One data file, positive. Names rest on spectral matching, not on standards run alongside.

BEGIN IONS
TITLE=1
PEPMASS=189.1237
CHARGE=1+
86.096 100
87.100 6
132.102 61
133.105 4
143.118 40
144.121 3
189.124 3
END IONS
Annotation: Ion formula C8H17N2O3+; adduct and structure open. Likely class: Carboxylic acids and derivatives. Estimated probability 1.00. Eluted at 0.6 min.
Peak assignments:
86.096 C5H12N+ (loss of C3H5NO3)
132.102 C6H14NO2+ (loss of C2H3NO)
143.118 C7H15N2O+ (loss of CH2O2)
189.124 C8H17N2O3+ precursor

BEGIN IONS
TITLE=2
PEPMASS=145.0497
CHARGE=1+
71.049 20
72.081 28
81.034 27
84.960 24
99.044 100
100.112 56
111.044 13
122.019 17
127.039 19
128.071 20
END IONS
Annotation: Ion formula C6H9O4+; adduct and structure open. Estimated probability 1.00. Eluted at 1.7 min.
Peak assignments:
71.049 C4H7O+ (loss of C2H2O3)
81.034 C5H5O+ (loss of CH2O2 + H2O)
99.044 C5H7O2+ (loss of CH2O2)
127.039 C6H7O3+ (loss of H2O)

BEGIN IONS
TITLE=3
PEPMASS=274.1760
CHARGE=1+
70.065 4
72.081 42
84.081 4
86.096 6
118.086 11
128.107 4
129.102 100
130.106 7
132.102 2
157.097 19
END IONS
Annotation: Likely formula C12H23N3O4 ([M+H]+, ion C12H24N3O4+). Estimated probability 0.99. Eluted at 0.8 min.
Peak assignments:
72.081 C4H10N+
84.081 C5H10N+ (loss of C7H14N2O4)
86.096 C5H12N+ (loss of C7H12N2O4)
118.086 C5H12NO2+ (loss of C7H12N2O2)
128.107 C7H14NO+ (loss of C5H10N2O3)
129.102 C6H13N2O+ (loss of C6H11NO3)
157.097 C7H13N2O2+ (loss of C5H11NO2)
Candidates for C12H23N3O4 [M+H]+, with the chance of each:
0.45 Gly-Val-Val, CC(C)C(NC(=O)C(NC(=O)CN)C(C)C)C(=O)O
0.05 Val-Gly-Val, CC(C)C(N)C(=O)NCC(=O)NC(C(=O)O)C(C)C
0.50 something else

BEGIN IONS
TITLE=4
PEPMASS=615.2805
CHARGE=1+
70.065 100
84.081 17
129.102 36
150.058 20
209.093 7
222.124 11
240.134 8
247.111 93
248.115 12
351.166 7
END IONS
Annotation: Likely formula C26H42N6O9S ([M+H]+, ion C26H43N6O9S+). Likely class: Polypeptides. Estimated probability 0.97. Eluted at 1.7 min.
Peak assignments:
70.065 C4H8N+
84.081 C5H10N+
129.102 C6H13N2O+
150.058 C5H12NO2S+
209.093 C10H13N2O3+
222.124 C11H16N3O2+
240.134 C11H18N3O3+
Candidates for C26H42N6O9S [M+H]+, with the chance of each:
0.21 CSCCC(NC(=O)C1CCCN1C(=O)C(CCC(=O)O)NC(=O)C(CCCCN)NC(=O)C1CCC(=O)N1)C(=O)O (in silico)
0.79 something else

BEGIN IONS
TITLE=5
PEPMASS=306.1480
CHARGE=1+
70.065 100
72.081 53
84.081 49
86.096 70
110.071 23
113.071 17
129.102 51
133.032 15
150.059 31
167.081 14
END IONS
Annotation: Likely formula C12H23N3O4S ([M+H]+, ion C12H24N3O4S+). Likely class: Carboxylic acids and derivatives. Estimated probability 0.94. Eluted at 1.1 min.
Peak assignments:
70.065 C4H8N+
72.081 C4H10N+
84.081 C5H10N+
86.096 C5H12N+
110.071 C5H8N3+ (loss of C7H16O4S)
113.071 C5H9N2O+ (loss of C7H15NO3S)
129.102 C6H13N2O+ (loss of C6H11NO3S)
133.032 C5H9O2S+ (loss of C7H15N3O2)
150.059 C5H12NO2S+ (loss of C7H12N2O2)
167.081 C8H11N2O2+ (loss of C4H13NO2S)

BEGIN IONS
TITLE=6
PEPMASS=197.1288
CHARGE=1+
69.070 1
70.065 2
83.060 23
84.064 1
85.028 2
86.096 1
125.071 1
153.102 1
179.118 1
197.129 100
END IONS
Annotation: Tentative composition C10H17N2O2+. Estimated probability 0.64. Eluted at 1.3 min.
Peak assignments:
69.070 C5H9+ (loss of C5H8N2O2)
70.065 C4H8N+ (loss of C6H9NO2)
83.060 C4H7N2+ (loss of C6H10O2)
85.028 C4H5O2+ (loss of C6H12N2)
86.096 C5H12N+ (loss of C5H5NO2)
125.071 C6H9N2O+ (loss of C4H8O)
153.102 C8H13N2O+ (loss of C2H4O)
179.118 C10H15N2O+ (loss of H2O)
197.129 C10H17N2O2+ precursor

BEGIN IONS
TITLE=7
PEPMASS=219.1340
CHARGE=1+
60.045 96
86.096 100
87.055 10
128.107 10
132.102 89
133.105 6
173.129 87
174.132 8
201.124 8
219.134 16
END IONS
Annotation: Neutral formula C9H18N2O4 ([M+H]+); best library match Serylleucine, SMILES CC(C)CC(NC(=O)C(N)CO)C(=O)O. The isomer Ser-Ile (CCC(C)C(NC(=O)C(N)CO)C(=O)O) fits about as well. Class: Organic acids and derivatives > Carboxylic acids and derivatives. Eluted at 0.5 min.
Peak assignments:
60.045 C2H6NO+ (loss of C7H13NO3)
86.096 C5H12N+ (loss of C4H7NO4)
87.055 C3H7N2O+ (loss of C6H12O3)
128.107 C7H14NO+ (loss of C2H5NO3)
132.102 C6H14NO2+ (loss of C3H5NO2)
173.129 C8H17N2O2+ (loss of CH2O2)
201.124 C9H17N2O3+ (loss of H2O)
219.134 C9H19N2O4+ precursor

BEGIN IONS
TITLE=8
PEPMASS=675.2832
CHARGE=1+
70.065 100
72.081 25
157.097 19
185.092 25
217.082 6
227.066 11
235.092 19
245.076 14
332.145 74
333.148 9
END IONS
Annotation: Ion formula C27H43N6O14+; adduct and structure open. Estimated probability 0.92. Eluted at 1.3 min.
Peak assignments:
70.065 C4H8N+
72.081 C4H10N+
157.097 C7H13N2O2+
185.092 C8H13N2O3+
217.082 C8H13N2O5+
227.066 C9H11N2O5+
235.092 C8H15N2O6+
245.076 C9H13N2O6+
332.145 C13H22N3O7+

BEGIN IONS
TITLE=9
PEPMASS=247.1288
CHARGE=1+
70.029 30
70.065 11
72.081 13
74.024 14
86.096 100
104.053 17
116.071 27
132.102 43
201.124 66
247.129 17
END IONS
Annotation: Likely formula C10H18N2O5 ([M+H]+, ion C10H19N2O5+). Estimated probability 0.95. Eluted at 0.8 min.
Peak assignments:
70.029 C3H4NO+ (loss of C7H15NO4)
70.065 C4H8N+ (loss of C6H11NO5)
72.081 C4H10N+ (loss of C6H9NO5)
74.024 C2H4NO2+ (loss of C8H15NO3)
86.096 C5H12N+ (loss of C5H7NO5)
116.071 C5H10NO2+ (loss of C5H9NO3)
132.102 C6H14NO2+ (loss of C4H5NO3)
201.124 C9H17N2O3+ (loss of CH2O2)
247.129 C10H19N2O5+ precursor
Candidates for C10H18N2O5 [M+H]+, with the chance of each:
0.43 beta-Aspartylleucine, CC(C)CC(NC(=O)CC(N)C(=O)O)C(=O)O
0.03 Asp-Ile, CCC(C)C(NC(=O)C(N)CC(=O)O)C(=O)O
0.54 something else

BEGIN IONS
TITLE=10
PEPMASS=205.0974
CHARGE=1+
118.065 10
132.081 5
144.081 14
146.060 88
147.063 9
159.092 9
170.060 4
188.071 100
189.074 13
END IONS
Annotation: [M+H]+ of Tryptophan (C11H12N2O2); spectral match. NC(Cc1c[nH]c2ccccc12)C(=O)O Ambiguous: O=C(O)CNCc1c[nH]c2ccccc12 fits too. Belongs to Indoles and derivatives. Eluted at 1.0 min.
Peak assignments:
118.065 C8H8N+ (loss of C3H5NO2)
132.081 C9H10N+ (loss of C2H3NO2)
144.081 C10H10N+ (loss of CH3NO2)
146.060 C9H8NO+ (loss of C2H5NO)
159.092 C10H11N2+ (loss of CH2O2)
170.060 C11H8NO+ (loss of H2O + NH3)
188.071 C11H10NO2+ (loss of NH3)

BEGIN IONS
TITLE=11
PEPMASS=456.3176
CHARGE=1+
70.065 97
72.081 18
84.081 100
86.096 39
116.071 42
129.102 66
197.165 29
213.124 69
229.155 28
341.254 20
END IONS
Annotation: Likely formula C22H41N5O5 ([M+H]+, ion C22H42N5O5+). Estimated probability 0.98. Eluted at 1.7 min.
Peak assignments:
70.065 C4H8N+
72.081 C4H10N+
84.081 C5H10N+
86.096 C5H12N+
116.071 C5H10NO2+
129.102 C6H13N2O+
197.165 C11H21N2O+
213.124 C10H17N2O3+
229.155 C11H21N2O3+
341.254 C17H33N4O3+ (loss of C5H9NO2)

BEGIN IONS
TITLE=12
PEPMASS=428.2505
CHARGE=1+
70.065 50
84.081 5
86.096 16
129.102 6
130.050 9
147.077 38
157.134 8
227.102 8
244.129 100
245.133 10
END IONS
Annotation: Likely formula C19H33N5O6 ([M+H]+, ion C19H34N5O6+). Likely class: Polypeptides. Estimated probability 0.99. Eluted at 1.0 min.
Peak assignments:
70.065 C4H8N+
84.081 C5H10N+
86.096 C5H12N+
129.102 C6H13N2O+
130.050 C5H8NO3+
147.077 C5H11N2O3+
157.134 C8H17N2O+
227.102 C10H15N2O4+
244.129 C10H18N3O4+ (loss of C9H16N2O2)
Candidates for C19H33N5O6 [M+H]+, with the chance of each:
0.10 CCC(C)C(NC(=O)C(C)N)C(=O)N1CCCC1C(=O)NC(CCC(N)=O)C(=O)O (in silico)
0.07 CC(C)CC(NC(=O)C(C)N)C(=O)N1CCCC1C(=O)NC(CCC(N)=O)C(=O)O (in silico)
0.83 something else

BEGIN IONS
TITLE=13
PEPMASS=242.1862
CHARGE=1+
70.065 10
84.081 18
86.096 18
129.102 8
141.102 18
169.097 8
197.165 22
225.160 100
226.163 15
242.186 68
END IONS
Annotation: Likely formula C12H23N3O2 ([M+H]+, ion C12H24N3O2+). Estimated probability 0.74. Eluted at 0.7 min.
Peak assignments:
70.065 C4H8N+ (loss of C8H16N2O2)
84.081 C5H10N+ (loss of C7H14N2O2)
86.096 C5H12N+ (loss of C7H12N2O2)
129.102 C6H13N2O+ (loss of C6H11NO)
141.102 C7H13N2O+ (loss of C5H11NO)
169.097 C8H13N2O2+ (loss of C4H11N)
197.165 C11H21N2O+ (loss of CH3NO)
225.160 C12H21N2O2+ (loss of NH3)
242.186 C12H24N3O2+ precursor
Candidates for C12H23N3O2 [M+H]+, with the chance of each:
0.40 3-(4-aminobutyl)-6-(2-methylpropyl)piperazine-2,5-dione, CC(C)CC1NC(=O)C(CCCCN)NC1=O
0.10 3-(4-aminobutyl)-6-[(2S)-butan-2-yl]piperazine-2,5-dione, CCC(C)C1NC(=O)C(CCCCN)NC1=O (in silico)
0.50 something else

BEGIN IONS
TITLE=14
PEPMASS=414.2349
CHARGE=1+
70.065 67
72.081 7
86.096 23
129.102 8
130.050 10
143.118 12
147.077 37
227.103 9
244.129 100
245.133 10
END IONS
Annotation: Likely formula C18H31N5O6 ([M+H]+, ion C18H32N5O6+). Likely class: Polypeptides. Estimated probability 0.97. Eluted at 1.2 min.
Peak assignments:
70.065 C4H8N+
72.081 C4H10N+
86.096 C5H12N+
129.102 C6H13N2O+
130.050 C5H8NO3+
143.118 C7H15N2O+
147.077 C5H11N2O3+
227.103 C10H15N2O4+ (loss of C8H17N3O2)
244.129 C10H18N3O4+ (loss of C8H14N2O2)
Candidates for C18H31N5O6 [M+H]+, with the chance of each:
0.06 CC(C)CC(NC(=O)CN)C(=O)N1CCCC1C(=O)NC(CCC(N)=O)C(=O)O (in silico)
0.05 CCC(C)C(NC(=O)CN)C(=O)N1CCCC1C(=O)NC(CCC(N)=O)C(=O)O (in silico)
0.89 something else

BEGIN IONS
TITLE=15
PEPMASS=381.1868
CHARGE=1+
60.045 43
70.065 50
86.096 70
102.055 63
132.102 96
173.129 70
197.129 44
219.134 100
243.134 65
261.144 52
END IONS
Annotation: Likely formula C15H28N2O9 ([M+H]+, ion C15H29N2O9+). Likely class: Carboxylic acids and derivatives. Estimated probability 0.99. Eluted at 1.1 min.
Peak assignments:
60.045 C2H6NO+
70.065 C4H8N+
86.096 C5H12N+
102.055 C4H8NO2+
132.102 C6H14NO2+
173.129 C8H17N2O2+
197.129 C10H17N2O2+ (loss of C5H12O7)
219.134 C9H19N2O4+ (loss of C6H10O5)
243.134 C11H19N2O4+ (loss of C4H10O5)
261.144 C11H21N2O5+ (loss of C4H8O4)

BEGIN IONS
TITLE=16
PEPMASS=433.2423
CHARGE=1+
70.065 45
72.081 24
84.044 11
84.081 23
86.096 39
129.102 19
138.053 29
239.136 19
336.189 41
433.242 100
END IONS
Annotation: Likely formula C20H34N4O5 ([M+Na]+, ion C20H34N4NaO5+). Likely class: Polypeptides. Estimated probability 0.92. Eluted at 1.8 min.
Peak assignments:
70.065 C4H8N+
72.081 C4H10N+
84.044 C4H6NO+
84.081 C5H10N+
86.096 C5H12N+
129.102 C6H13N2O+
138.053 C5H9NNaO2+
239.136 C10H20N2NaO3+ (loss of C10H14N2O2)
336.189 C15H27N3NaO4+ (loss of C5H7NO)
433.242 C20H34N4NaO5+ precursor
Candidates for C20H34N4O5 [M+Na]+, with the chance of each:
0.34 CC(C)C(N)C(=O)NC(C(=O)N1CCCC1C(=O)N1CCCC1C(=O)O)C(C)C
0.66 something else

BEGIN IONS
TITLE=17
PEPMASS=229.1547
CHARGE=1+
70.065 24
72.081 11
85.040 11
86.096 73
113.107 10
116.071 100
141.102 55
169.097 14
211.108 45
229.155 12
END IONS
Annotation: Ion formula C11H21N2O3+; adduct and structure open. Estimated probability 0.98. Eluted at 1.3 min.
Peak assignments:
70.065 C4H8N+ (loss of C7H13NO3)
72.081 C4H10N+ (loss of C7H11NO3)
85.040 C3H5N2O+ (loss of C8H16O2)
86.096 C5H12N+ (loss of C6H9NO3)
113.107 C6H13N2+ (loss of C5H8O3)
116.071 C5H10NO2+ (loss of C6H11NO)
141.102 C7H13N2O+ (loss of C4H8O2)
169.097 C8H13N2O2+ (loss of C3H8O)
229.155 C11H21N2O3+ precursor

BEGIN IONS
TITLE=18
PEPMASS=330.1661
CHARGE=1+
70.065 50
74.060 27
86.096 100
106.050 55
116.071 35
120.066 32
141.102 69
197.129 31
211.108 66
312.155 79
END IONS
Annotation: Ion formula C14H24N3O6+; adduct and structure open. Estimated probability 0.99. Eluted at 1.6 min.
Peak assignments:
70.065 C4H8N+
74.060 C3H8NO+
86.096 C5H12N+
106.050 C3H8NO3+
116.071 C5H10NO2+
120.066 C4H10NO3+
141.102 C7H13N2O+ (loss of C7H11NO5)
197.129 C10H17N2O2+ (loss of C4H7NO4)
211.108 C10H15N2O3+ (loss of C4H9NO3)
312.155 C14H22N3O5+ (loss of H2O)

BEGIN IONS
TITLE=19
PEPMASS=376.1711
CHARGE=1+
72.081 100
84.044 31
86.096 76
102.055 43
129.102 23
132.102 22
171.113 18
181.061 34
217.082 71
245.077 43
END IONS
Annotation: Likely formula C15H25N3O8 ([M+H]+, ion C15H26N3O8+). Likely class: Polypeptides. Estimated probability 0.94. Eluted at 1.0 min.
Peak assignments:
72.081 C4H10N+
84.044 C4H6NO+
86.096 C5H12N+
102.055 C4H8NO2+
129.102 C6H13N2O+
132.102 C6H14NO2+
171.113 C8H15N2O2+
181.061 C8H9N2O3+ (loss of C7H17NO5)
217.082 C8H13N2O5+ (loss of C7H13NO3)
245.077 C9H13N2O6+ (loss of C6H13NO2)
Candidates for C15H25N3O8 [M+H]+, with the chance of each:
0.10 Asp-Glu-Leu, CC(C)CC(NC(=O)C(CCC(=O)O)NC(=O)C(N)CC(=O)O)C(=O)O
0.07 Asp-Glu-Ile, CCC(C)C(NC(=O)C(CCC(=O)O)NC(=O)C(N)CC(=O)O)C(=O)O
0.04 Glu-Asp-Ile, CCC(C)C(NC(=O)C(CC(=O)O)NC(=O)C(N)CCC(=O)O)C(=O)O
0.79 something else

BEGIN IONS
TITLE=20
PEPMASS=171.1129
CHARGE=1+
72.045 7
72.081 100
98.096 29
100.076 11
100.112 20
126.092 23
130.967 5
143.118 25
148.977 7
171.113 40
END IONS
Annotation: Ion formula C8H15N2O2+; adduct and structure open. Likely class: Carboxylic acids and derivatives. Estimated probability 1.00. Eluted at 0.9 min.
Peak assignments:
72.045 C3H6NO+ (loss of C5H9NO)
72.081 C4H10N+ (loss of C4H5NO2)
98.096 C6H12N+ (loss of C2H3NO2)
100.076 C5H10NO+ (loss of C3H5NO)
100.112 C6H14N+ (loss of C2HNO2)
126.092 C7H12NO+ (loss of CH3NO)
143.118 C7H15N2O+ (loss of CO)
171.113 C8H15N2O2+ precursor

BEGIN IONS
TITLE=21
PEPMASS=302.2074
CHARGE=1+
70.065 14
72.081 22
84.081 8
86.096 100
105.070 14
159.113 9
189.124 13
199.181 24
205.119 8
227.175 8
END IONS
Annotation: Likely formula C14H27N3O4 ([M+H]+, ion C14H28N3O4+). Estimated probability 0.93. Eluted at 1.2 min.
Peak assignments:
70.065 C4H8N+
72.081 C4H10N+
84.081 C5H10N+
86.096 C5H12N+
105.070 C8H9+ (loss of C6H19N3O4)
159.113 C7H15N2O2+ (loss of C7H13NO2)
189.124 C8H17N2O3+ (loss of C6H11NO)
199.181 C11H23N2O+ (loss of C3H5NO3)
205.119 C8H17N2O4+ (loss of C6H11N)
227.175 C12H23N2O2+ (loss of C2H5NO2)

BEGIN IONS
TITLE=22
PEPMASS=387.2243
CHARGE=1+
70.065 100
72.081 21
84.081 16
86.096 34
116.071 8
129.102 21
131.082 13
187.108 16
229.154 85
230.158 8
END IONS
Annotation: Likely formula C17H30N4O6 ([M+H]+, ion C17H31N4O6+). Likely class: Polypeptides. Estimated probability 0.98. Eluted at 1.5 min.
Peak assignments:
70.065 C4H8N+
72.081 C4H10N+
84.081 C5H10N+
86.096 C5H12N+
116.071 C5H10NO2+
129.102 C6H13N2O+
131.082 C5H11N2O2+
187.108 C8H15N2O3+
229.154 C11H21N2O3+ (loss of C6H10N2O3)

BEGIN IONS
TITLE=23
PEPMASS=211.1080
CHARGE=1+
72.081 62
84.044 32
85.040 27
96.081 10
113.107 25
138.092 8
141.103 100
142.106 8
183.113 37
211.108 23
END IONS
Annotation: Ion formula C10H15N2O3+; adduct and structure open. Estimated probability 0.94. Eluted at 0.9 min.
Peak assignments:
72.081 C4H10N+ (loss of C6H5NO3)
84.044 C4H6NO+ (loss of C6H9NO2)
85.040 C3H5N2O+ (loss of C7H10O2)
96.081 C6H10N+ (loss of C4H5NO3)
113.107 C6H13N2+ (loss of C4H2O3)
138.092 C8H12NO+ (loss of C2H3NO2)
141.103 C7H13N2O+ (loss of C3H2O2)
183.113 C9H15N2O2+ (loss of CO)
211.108 C10H15N2O3+ precursor
Candidates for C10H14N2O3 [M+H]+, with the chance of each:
0.14 1-acetyl-3-(2-methylpropylidene)piperazine-2,5-dione, CC(=O)N1CC(=O)NC(=CC(C)C)C1=O
0.86 something else

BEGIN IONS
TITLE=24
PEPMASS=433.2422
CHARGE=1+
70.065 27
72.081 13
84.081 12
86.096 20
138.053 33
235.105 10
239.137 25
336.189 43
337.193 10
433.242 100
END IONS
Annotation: Likely formula C20H34N4O5 ([M+Na]+, ion C20H34N4NaO5+). Likely class: Polypeptides. Estimated probability 0.92. Eluted at 1.4 min.
Peak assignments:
70.065 C4H8N+
72.081 C4H10N+
84.081 C5H10N+
86.096 C5H12N+
138.053 C5H9NNaO2+
235.105 C10H16N2NaO3+ (loss of C10H18N2O2)
239.137 C10H20N2NaO3+ (loss of C10H14N2O2)
336.189 C15H27N3NaO4+ (loss of C5H7NO)
433.242 C20H34N4NaO5+ precursor
Candidates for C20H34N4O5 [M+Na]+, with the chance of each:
0.34 CC(C)C(N)C(=O)NC(C(=O)N1CCCC1C(=O)N1CCCC1C(=O)O)C(C)C
0.66 something else

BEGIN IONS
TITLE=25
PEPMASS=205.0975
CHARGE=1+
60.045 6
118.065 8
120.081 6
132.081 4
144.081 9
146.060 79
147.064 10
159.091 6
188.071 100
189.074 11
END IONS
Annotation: [M+H]+, C11H12N2O2, NC(Cc1c[nH]c2ccccc12)C(=O)O, Tryptophan [level 2] The isomer O=C(O)CNCc1c[nH]c2ccccc12 fits about as well. Compound class: Organoheterocyclic compounds / Indoles and derivatives. Eluted at 1.7 min.
Peak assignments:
118.065 C8H8N+ (loss of C3H5NO2)
132.081 C9H10N+ (loss of C2H3NO2)
144.081 C10H10N+ (loss of CH3NO2)
146.060 C9H8NO+ (loss of C2H5NO)
159.091 C10H11N2+ (loss of CH2O2)
188.071 C11H10NO2+ (loss of NH3)

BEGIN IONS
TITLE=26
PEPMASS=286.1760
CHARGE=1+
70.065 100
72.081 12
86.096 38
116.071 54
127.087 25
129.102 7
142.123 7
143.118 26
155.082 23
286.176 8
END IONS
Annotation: Likely formula C13H23N3O4 ([M+H]+, ion C13H24N3O4+). Estimated probability 0.96. Eluted at 1.5 min.
Peak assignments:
70.065 C4H8N+
72.081 C4H10N+
86.096 C5H12N+
116.071 C5H10NO2+ (loss of C8H14N2O2)
127.087 C6H11N2O+ (loss of C7H13NO3)
129.102 C6H13N2O+ (loss of C7H11NO3)
142.123 C8H16NO+ (loss of C5H8N2O3)
143.118 C7H15N2O+ (loss of C6H9NO3)
155.082 C7H11N2O2+ (loss of C6H13NO2)
286.176 C13H24N3O4+ precursor
Candidates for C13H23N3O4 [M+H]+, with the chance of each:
0.15 Gly-Pro-Ile, CCC(C)C(NC(=O)C1CCCN1C(=O)CN)C(=O)O
0.10 Gly-Pro-Leu, CC(C)CC(NC(=O)C1CCCN1C(=O)CN)C(=O)O
0.75 something else

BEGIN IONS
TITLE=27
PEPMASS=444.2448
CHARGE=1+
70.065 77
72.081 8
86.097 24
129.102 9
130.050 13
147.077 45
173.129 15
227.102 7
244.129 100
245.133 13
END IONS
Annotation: Likely formula C19H33N5O7 ([M+H]+, ion C19H34N5O7+). Estimated probability 0.99. Eluted at 1.2 min.
Peak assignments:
70.065 C4H8N+
72.081 C4H10N+
86.097 C5H12N+
129.102 C6H13N2O+
130.050 C5H8NO3+
147.077 C5H11N2O3+
173.129 C8H17N2O2+
227.102 C10H15N2O4+
244.129 C10H18N3O4+

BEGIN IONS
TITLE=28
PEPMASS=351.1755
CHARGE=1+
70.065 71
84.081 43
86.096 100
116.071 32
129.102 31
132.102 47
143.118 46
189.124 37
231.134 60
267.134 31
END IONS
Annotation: Likely formula C14H26N2O8 ([M+H]+, ion C14H27N2O8+). Likely class: Carboxylic acids and derivatives. Estimated probability 0.94. Eluted at 0.7 min.
Peak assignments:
70.065 C4H8N+
84.081 C5H10N+
86.096 C5H12N+
116.071 C5H10NO2+
129.102 C6H13N2O+
132.102 C6H14NO2+
143.118 C7H15N2O+
189.124 C8H17N2O3+ (loss of C6H10O5)
231.134 C10H19N2O4+ (loss of C4H8O4)
267.134 C13H19N2O4+ (loss of CH8O4)

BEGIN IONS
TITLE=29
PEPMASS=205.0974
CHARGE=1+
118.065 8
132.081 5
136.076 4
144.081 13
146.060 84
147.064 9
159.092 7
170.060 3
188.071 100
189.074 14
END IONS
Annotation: Level 2: Tryptophan | C11H12N2O2 | [M+H]+ | c1ccc2[nH]cc(CC(N)C(=O)O)c2c1 The isomer O=C(O)CNCc1c[nH]c2ccccc12 fits about as well. Compound class: Indoles and derivatives. Eluted at 1.3 min.
Peak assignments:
118.065 C8H8N+ (loss of C3H5NO2)
132.081 C9H10N+ (loss of C2H3NO2)
144.081 C10H10N+ (loss of CH3NO2)
146.060 C9H8NO+ (loss of C2H5NO)
159.092 C10H11N2+ (loss of CH2O2)
170.060 C11H8NO+ (loss of H2O + NH3)
188.071 C11H10NO2+ (loss of NH3)

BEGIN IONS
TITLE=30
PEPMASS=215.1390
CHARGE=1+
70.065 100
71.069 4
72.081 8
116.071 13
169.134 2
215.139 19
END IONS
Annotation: C10H18N2O3, seen as [M+H]+. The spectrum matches H-Pro-Val-OH, CC(C)C(NC(=O)C1CCCN1)C(=O)O (MSI level 2). (Carboxylic acids and derivatives). Eluted at 0.4 min.
Peak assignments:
70.065 C4H8N+ pyrrolinium (proline/pyrrolidine immonium)
72.081 C4H10N+ valine immonium
116.071 C5H10NO2+ (loss of C5H9NO)
169.134 C9H17N2O+ (loss of CH2O2)
215.139 C10H19N2O3+ precursor

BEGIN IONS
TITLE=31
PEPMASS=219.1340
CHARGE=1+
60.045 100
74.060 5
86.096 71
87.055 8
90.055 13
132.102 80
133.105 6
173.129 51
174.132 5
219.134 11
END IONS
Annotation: Putatively Serylleucine (C9H18N2O4, [M+H]+): CC(C)CC(NC(=O)C(N)CO)C(=O)O Alternative with the same formula: Ser-Ile (CCC(C)C(NC(=O)C(N)CO)C(=O)O). Compound class: Organic acids and derivatives > Carboxylic acids and derivatives. Eluted at 0.7 min.
Peak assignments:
60.045 C2H6NO+ (loss of C7H13NO3)
86.096 C5H12N+ (loss of C4H7NO4)
87.055 C3H7N2O+ (loss of C6H12O3)
90.055 C3H8NO2+ (loss of C6H11NO2)
132.102 C6H14NO2+ (loss of C3H5NO2)
173.129 C8H17N2O2+ (loss of CH2O2)
219.134 C9H19N2O4+ precursor

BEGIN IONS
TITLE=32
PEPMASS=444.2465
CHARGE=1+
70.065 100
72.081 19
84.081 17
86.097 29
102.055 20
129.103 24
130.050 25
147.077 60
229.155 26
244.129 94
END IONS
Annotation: Likely formula C19H33N5O7 ([M+H]+, ion C19H34N5O7+). Estimated probability 0.93. Eluted at 1.8 min.
Peak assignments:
70.065 C4H8N+
72.081 C4H10N+
84.081 C5H10N+
86.097 C5H12N+
102.055 C4H8NO2+
129.103 C6H13N2O+
130.050 C5H8NO3+
147.077 C5H11N2O3+
229.155 C11H21N2O3+
244.129 C10H18N3O4+

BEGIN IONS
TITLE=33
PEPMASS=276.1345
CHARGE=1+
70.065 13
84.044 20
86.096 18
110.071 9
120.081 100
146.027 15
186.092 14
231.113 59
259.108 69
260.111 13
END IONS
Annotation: Ion formula C14H18N3O3+; adduct and structure open. Likely class: Carboxylic acids and derivatives. Estimated probability 1.00. Eluted at 1.7 min.
Peak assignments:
70.065 C4H8N+
84.044 C4H6NO+ (loss of C10H12N2O2)
86.096 C5H12N+ (loss of C9H6N2O3)
110.071 C5H8N3+ (loss of C9H10O3)
120.081 C8H10N+ (loss of C6H8N2O3)
186.092 C12H12NO+ (loss of C2H6N2O2)
231.113 C13H15N2O2+ (loss of CH3NO)
259.108 C14H15N2O3+ (loss of NH3)
Candidates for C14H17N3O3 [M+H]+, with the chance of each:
0.30 Cyclo(S-Phe-S-Gln), NC(=O)CCC1NC(=O)C(Cc2ccccc2)NC1=O
0.70 something else

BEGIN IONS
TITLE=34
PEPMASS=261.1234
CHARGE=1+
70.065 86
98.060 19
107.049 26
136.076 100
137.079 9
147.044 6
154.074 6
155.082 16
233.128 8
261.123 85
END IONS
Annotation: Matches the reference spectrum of cyclo(tyrosyl-prolyl). Formula C14H16N2O3, ion [M+H]+, structure O=C1C(Cc2ccc(O)cc2)N=C(O)C2CCCN12. Belongs to Organic acids and derivatives / Carboxylic acids and derivatives. Eluted at 1.6 min.
Peak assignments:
70.065 C4H8N+ pyrrolinium (proline/pyrrolidine immonium)
98.060 C5H8NO+ (loss of C9H9NO2)
107.049 C7H7O+ hydroxybenzyl
136.076 C8H10NO+ tyrosine immonium
147.044 C9H7O2+ (loss of C5H10N2O)
155.082 C7H11N2O2+ (loss of C7H6O)
233.128 C13H17N2O2+ (loss of CO)
261.123 C14H17N2O3+ precursor

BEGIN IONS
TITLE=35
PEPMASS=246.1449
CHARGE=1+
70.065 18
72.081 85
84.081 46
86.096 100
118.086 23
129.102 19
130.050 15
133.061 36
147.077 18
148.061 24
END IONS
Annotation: Likely formula C10H19N3O4 ([M+H]+, ion C10H20N3O4+). Likely class: Carboxylic acids and derivatives. Estimated probability 0.97. Eluted at 0.3 min.
Peak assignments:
70.065 C4H8N+ (loss of C6H12N2O4)
72.081 C4H10N+ (loss of C6H10N2O4)
84.081 C5H10N+ (loss of C5H10N2O4)
86.096 C5H12N+ (loss of C5H8N2O4)
118.086 C5H12NO2+ (loss of C5H8N2O2)
129.102 C6H13N2O+ (loss of C4H7NO3)
130.050 C5H8NO3+ (loss of C5H12N2O)
133.061 C4H9N2O3+ (loss of C6H11NO)
147.077 C5H11N2O3+ (loss of C5H9NO)
148.061 C5H10NO4+ (loss of C5H10N2)

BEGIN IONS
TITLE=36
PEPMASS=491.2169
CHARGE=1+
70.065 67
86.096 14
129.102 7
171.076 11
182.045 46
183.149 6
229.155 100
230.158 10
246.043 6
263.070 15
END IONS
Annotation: Likely formula C20H34N4O8S ([M+H]+, ion C20H35N4O8S+). Likely class: Polypeptides. Estimated probability 0.98. Eluted at 1.6 min.
Peak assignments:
70.065 C4H8N+
86.096 C5H12N+
129.102 C6H13N2O+
171.076 C7H11N2O3+
182.045 C8H8NO4+
183.149 C10H19N2O+
229.155 C11H21N2O3+

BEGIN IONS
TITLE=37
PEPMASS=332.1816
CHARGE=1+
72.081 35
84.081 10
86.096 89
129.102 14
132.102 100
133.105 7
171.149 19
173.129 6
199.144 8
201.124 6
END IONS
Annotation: Likely formula C14H25N3O6 ([M+H]+, ion C14H26N3O6+). Estimated probability 0.93. Eluted at 0.4 min.
Peak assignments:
72.081 C4H10N+
84.081 C5H10N+
86.096 C5H12N+
129.102 C6H13N2O+
132.102 C6H14NO2+
171.149 C9H19N2O+ (loss of C5H7NO5)
173.129 C8H17N2O2+ (loss of C6H9NO4)
199.144 C10H19N2O2+ (loss of C4H7NO4)
201.124 C9H17N2O3+ (loss of C5H9NO3)
Candidates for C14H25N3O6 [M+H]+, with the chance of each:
0.06 Glu-Ala-Ile, CCC(C)C(NC(=O)C(C)NC(=O)C(N)CCC(=O)O)C(=O)O
0.05 Ala-Glu-Ile, CCC(C)C(NC(=O)C(CCC(=O)O)NC(=O)C(C)N)C(=O)O
0.89 something else

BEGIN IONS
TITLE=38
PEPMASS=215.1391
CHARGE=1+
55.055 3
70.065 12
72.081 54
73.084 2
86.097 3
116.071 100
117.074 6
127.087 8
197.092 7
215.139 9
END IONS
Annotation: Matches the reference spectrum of Valylproline. Formula C10H18N2O3, ion [M+H]+, structure CC(C)C(N)C(=O)N1CCCC1C(=O)O. Compound class: Carboxylic acids and derivatives. Eluted at 0.6 min.
Peak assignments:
55.055 C4H7+ (loss of C6H12N2O3)
70.065 C4H8N+ pyrrolinium (proline/pyrrolidine immonium)
72.081 C4H10N+ valine immonium
86.097 C5H12N+ (loss of C5H7NO3)
116.071 C5H10NO2+ (loss of C5H9NO)
127.087 C6H11N2O+ (loss of C4H8O2)
215.139 C10H19N2O3+ precursor

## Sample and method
Acquired on: Q Exactive
Sample: run type: blank
Study: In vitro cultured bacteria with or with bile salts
